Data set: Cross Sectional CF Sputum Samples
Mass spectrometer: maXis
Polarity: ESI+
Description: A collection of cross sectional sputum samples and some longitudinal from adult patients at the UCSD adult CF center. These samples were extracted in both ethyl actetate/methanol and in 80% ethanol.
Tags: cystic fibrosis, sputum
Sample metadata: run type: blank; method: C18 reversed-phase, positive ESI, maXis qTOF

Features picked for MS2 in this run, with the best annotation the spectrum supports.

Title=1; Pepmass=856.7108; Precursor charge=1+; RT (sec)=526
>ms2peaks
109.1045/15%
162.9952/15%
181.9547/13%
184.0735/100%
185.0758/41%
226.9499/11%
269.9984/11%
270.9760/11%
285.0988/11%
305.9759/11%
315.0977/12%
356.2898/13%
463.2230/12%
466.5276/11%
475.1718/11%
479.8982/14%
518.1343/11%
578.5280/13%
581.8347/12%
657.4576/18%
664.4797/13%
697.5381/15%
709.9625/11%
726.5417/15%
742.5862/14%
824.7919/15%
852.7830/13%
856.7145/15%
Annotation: Level 3: PC O-42:2 | C50H98NO7P | [M+H]+. Sum composition; the individual chains are not resolved.
Peaks: 315.0977 = C14H20O6P+ | 578.5280 = C33H73NO4P+ | 697.5381 = C40H76NO6P+• | 856.7145 = C50H99NO7P+ (precursor)

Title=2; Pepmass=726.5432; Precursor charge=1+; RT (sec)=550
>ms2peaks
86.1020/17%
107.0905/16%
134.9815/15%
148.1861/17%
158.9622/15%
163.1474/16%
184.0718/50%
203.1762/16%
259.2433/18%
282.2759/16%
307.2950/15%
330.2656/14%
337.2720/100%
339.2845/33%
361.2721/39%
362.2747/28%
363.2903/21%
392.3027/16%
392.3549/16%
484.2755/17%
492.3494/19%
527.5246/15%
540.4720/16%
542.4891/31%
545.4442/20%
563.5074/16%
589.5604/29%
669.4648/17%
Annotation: Tentative composition C41H77NO7P+.
Peaks: 163.1474 = C12H19+ | 259.2433 = C19H31+ | 330.2656 = C18H36NO4+ | 337.2720 = C21H37O3+ | 361.2721 = C23H37O3+ | 363.2903 = C23H39O3+ | 392.3549 = C25H46NO2+

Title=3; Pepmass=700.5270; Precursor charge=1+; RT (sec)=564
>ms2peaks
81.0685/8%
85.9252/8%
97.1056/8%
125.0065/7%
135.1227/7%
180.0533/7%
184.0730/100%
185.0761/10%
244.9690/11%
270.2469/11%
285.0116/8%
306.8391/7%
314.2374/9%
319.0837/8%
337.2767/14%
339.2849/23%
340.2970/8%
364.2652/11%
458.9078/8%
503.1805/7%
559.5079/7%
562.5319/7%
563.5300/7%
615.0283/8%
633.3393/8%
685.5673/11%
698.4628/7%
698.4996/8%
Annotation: Tentative composition C39H75NO7P+. Class: Glycerophospholipids.
Peaks: 337.2767 = C24H35N+• | 364.2652 = C25H34NO+ | 559.5079 = C37H67O3+

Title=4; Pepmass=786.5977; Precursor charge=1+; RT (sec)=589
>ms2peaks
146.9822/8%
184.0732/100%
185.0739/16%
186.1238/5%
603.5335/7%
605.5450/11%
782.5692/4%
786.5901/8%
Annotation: The ion is C44H85NO8P+.
Peaks: 603.5335 = C39H71O4+

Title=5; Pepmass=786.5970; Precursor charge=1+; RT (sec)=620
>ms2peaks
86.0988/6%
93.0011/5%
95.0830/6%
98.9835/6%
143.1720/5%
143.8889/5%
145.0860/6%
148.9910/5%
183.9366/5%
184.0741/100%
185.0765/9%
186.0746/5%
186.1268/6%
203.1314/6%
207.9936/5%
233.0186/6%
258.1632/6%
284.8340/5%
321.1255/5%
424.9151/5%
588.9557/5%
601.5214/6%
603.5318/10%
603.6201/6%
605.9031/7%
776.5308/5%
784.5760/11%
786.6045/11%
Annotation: The ion is C44H85NO8P+.
Peaks: 98.9835 = H4O4P+ | 145.0860 = C7H13O3+ | 186.1268 = C13H16N+ | 603.5318 = C39H71O4+ | 786.6045 = C44H85NO8P+ (precursor)
